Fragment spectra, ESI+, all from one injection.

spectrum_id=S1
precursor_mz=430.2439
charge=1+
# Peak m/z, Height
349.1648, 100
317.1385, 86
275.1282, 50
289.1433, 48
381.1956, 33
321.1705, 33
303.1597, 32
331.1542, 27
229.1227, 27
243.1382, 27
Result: Likely formula C21H32O8 ([M+NH4]+, ion C21H36NO8+). Confidence 0.95. Eluted at 577 s.
Fragment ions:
- 349.1648 C19H25O6+ (C2H11NO2 lost)
- 331.1542 C19H23O5+ (C2H13NO3 lost)
- 321.1705 C18H25O5+
- 317.1385 C18H21O5+
- 303.1597 C18H23O4+
- 229.1227 C15H17O2+

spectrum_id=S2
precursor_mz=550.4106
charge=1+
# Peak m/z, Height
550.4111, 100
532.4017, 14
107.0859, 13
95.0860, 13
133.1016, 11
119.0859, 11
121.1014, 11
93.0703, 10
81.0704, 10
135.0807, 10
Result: Ion formula C32H56NO6+; adduct and structure open. Confidence 1.00. Eluted at 592 s.
Fragment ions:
- 550.4111 precursor
- 532.4017 C32H54NO5+ (H2O lost)
- 135.0807 C9H11O+
- 133.1016 C10H13+
- 121.1014 C9H13+
- 119.0859 C9H11+
- 107.0859 C8H11+
- 95.0860 C7H11+
- 93.0703 C7H9+
- 81.0704 C6H9+

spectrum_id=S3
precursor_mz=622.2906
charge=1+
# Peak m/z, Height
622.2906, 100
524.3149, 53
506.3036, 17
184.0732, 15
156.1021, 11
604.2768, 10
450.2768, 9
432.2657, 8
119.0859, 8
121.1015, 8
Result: Level 4: C28H49NO10P2 | [M+H]+. Eluted at 611 s.
Fragment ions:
- 622.2906 precursor
- 524.3149 C28H47NO6P+ (H3PO4 lost)
- 432.2657 C18H44NO6P2+
- 184.0732 C5H15NO4P+
- 156.1021 C8H14NO2+
- 121.1015 C9H13+
- 119.0859 C9H11+

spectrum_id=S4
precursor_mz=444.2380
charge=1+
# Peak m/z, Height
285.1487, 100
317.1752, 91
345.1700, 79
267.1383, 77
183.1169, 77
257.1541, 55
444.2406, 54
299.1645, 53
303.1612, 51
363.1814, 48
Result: Ion formula C25H34NO6+; adduct and structure open. Confidence 0.97. Eluted at 627 s.
Fragment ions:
- 444.2406 precursor
- 363.1814 C20H27O6+ (C5H7N lost)
- 345.1700 C20H25O5+ (C5H9NO lost)
- 317.1752 C19H25O4+
- 299.1645 C19H23O3+
- 285.1487 C18H21O3+
- 267.1383 C18H19O2+
- 257.1541 C17H21O2+
- 183.1169 C14H15+

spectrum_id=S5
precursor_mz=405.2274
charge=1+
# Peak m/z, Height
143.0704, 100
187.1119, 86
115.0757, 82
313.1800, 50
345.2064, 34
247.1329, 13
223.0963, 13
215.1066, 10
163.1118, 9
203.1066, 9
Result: Ion formula C23H33O6+; adduct and structure open. Confidence 1.00. Eluted at 628 s.
Fragment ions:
- 345.2064 C21H29O4+ (C2H4O2 lost)
- 313.1800 C20H25O3+ (C3H8O3 lost)
- 247.1329 C15H19O3+
- 223.0963 C12H15O4+
- 215.1066 C14H15O2+
- 203.1066 C13H15O2+
- 187.1119 C13H15O+
- 163.1118 C11H15O+
- 143.0704 C7H11O3+
- 115.0757 C6H11O2+

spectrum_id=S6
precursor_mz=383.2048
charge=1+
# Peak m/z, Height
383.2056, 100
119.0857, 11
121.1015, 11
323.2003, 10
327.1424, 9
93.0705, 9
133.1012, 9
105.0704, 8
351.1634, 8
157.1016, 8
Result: Tributyl citrate, CCCCOC(=O)CC(O)(CC(=O)OCCCC)C(=O)OCCCC or a close isomer (C18H32O7, [M+Na]+). Another ion of the same compound would help confirm this. Confidence 0.91. Eluted at 632 s.
Fragment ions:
- 383.2056 precursor
- 327.1424 C14H24NaO7+ (C4H8 lost)
- 157.1016 C12H13+
- 133.1012 C10H13+
- 121.1015 C9H13+
- 119.0857 C9H11+
- 105.0704 C8H9+
- 93.0705 C7H9+

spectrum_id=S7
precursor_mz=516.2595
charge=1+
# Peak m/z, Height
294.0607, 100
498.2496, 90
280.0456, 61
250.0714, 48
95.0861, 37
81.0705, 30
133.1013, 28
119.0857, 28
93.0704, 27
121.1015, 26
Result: Ion formula C28H38NO8+; adduct and structure open. Confidence 0.98. Eluted at 636 s.
Fragment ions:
- 498.2496 C28H36NO7+ (H2O lost)
- 294.0607 C13H12NO7+
- 280.0456 C12H10NO7+
- 250.0714 C12H12NO5+
- 133.1013 C10H13+
- 121.1015 C9H13+
- 119.0857 C9H11+
- 95.0861 C7H11+
- 93.0704 C7H9+
- 81.0705 C6H9+

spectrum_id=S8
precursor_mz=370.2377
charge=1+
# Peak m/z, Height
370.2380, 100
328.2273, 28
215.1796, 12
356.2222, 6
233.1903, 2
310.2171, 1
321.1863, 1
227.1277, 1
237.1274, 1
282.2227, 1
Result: Ion formula C23H32NO3+; adduct and structure open. Confidence 1.00. Eluted at 639 s.
Fragment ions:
- 370.2380 precursor
- 356.2222 C22H30NO3+ (CH2 lost)
- 328.2273 C21H30NO2+ (C2H2O lost)
- 310.2171 C21H28NO+ (C2H4O2 lost)
- 233.1903 C16H25O+
- 215.1796 C16H23+

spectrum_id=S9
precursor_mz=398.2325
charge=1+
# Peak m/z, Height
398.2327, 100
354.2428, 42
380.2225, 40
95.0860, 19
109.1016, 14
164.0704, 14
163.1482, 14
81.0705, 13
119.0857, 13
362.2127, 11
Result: Ion formula C24H32NO4+; adduct and structure open. Confidence 0.99. Eluted at 651 s.
Fragment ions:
- 398.2327 precursor
- 380.2225 C24H30NO3+ (H2O lost)
- 362.2127 C24H28NO2+ (2 H2O lost)
- 354.2428 C23H32NO2+ (CO2 lost)
- 164.0704 C9H10NO2+
- 163.1482 C12H19+
- 119.0857 C9H11+
- 109.1016 C8H13+
- 95.0860 C7H11+
- 81.0705 C6H9+

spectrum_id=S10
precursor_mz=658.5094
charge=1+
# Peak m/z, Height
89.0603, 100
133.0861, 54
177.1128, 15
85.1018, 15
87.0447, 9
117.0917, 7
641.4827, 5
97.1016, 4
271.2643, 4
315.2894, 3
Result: Level 3: related to the [M+NH4]+ ion of Polidocanol, CCCCCCCCCCCCOCCOCCOCCOCCOCCOCCOCCOCCOCCO, with +C3H6O (+58.0419 Da). Ion C33H72NO11+, neutral C33H68O11. Treat the relationship as a lead only. Eluted at 662 s.
Fragment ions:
- 315.2894 C19H39O3+
- 271.2643 C17H35O2+
- 177.1128 C8H17O4+
- 133.0861 C6H13O3+
- 117.0917 C6H13O2+
- 97.1016 C7H13+
- 89.0603 C4H9O2+
- 87.0447 C4H7O2+
- 85.1018 C6H13+

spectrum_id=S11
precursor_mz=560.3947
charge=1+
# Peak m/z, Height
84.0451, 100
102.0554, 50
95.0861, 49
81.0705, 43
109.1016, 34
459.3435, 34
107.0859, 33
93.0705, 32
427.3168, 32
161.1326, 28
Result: Ion formula C33H54NO6+; adduct and structure open. Confidence 0.98. Eluted at 692 s.
Fragment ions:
- 161.1326 C12H17+
- 109.1016 C8H13+
- 107.0859 C8H11+
- 102.0554 C4H8NO2+
- 95.0861 C7H11+
- 93.0705 C7H9+
- 84.0451 C4H6NO+
- 81.0705 C6H9+

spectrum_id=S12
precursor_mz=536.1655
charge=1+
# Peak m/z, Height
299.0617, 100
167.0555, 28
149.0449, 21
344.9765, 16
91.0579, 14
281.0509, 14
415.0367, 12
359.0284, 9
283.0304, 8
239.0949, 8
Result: No annotation. Eluted at 696 s.

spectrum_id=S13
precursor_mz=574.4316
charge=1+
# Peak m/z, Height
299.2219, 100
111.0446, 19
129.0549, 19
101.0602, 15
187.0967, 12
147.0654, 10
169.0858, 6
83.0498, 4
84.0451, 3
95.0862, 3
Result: Likely formula C31H56O8 ([M+NH4]+, ion C31H60NO8+). Confidence 0.94. Eluted at 700 s.
Fragment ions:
- 299.2219 C17H31O4+
- 187.0967 C9H15O4+
- 169.0858 C9H13O3+
- 147.0654 C6H11O4+
- 129.0549 C6H9O3+
- 111.0446 C6H7O2+
- 101.0602 C5H9O2+

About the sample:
Source given for the study: environmental samples
Mass spectrometer: Q Exactive
Preparation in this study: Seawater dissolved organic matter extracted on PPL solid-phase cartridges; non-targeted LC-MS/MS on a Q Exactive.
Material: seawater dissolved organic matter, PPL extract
Extract: PPL solid-phase extraction
Setting: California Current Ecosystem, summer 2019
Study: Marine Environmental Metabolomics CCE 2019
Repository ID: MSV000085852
